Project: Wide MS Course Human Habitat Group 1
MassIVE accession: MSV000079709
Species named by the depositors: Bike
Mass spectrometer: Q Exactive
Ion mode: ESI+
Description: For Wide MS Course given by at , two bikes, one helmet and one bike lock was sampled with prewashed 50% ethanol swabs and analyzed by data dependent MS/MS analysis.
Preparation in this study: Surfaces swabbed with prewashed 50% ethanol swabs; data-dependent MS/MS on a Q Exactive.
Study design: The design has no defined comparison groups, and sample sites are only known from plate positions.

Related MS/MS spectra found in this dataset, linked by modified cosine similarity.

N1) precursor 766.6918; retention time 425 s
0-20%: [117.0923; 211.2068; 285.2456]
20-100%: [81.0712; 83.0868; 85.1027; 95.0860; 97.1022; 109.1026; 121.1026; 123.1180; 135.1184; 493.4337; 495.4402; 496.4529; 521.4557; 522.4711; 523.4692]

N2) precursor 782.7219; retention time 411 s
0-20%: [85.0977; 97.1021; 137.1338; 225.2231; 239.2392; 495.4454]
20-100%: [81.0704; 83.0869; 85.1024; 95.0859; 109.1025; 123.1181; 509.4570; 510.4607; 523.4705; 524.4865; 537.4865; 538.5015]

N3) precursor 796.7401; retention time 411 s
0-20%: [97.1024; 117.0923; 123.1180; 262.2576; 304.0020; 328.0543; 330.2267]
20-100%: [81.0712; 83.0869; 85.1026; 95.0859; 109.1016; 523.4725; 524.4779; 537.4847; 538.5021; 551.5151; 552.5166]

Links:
N2 = N1 +CH4 (16.0301)
N3 = N2 +CH2 (14.0182)

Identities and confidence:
N1: Lipid: TG 44:1 (C47H88O6, [M+NH4]+). Only the total of carbons and double bonds is known.
N2: [M+NH4]+ of TG 45:0, C48H92O6 (rule-based lipid annotation). Only the total of carbons and double bonds is known.
N3: Level 3: TG 46:0 | C49H94O6 | [M+NH4]+.
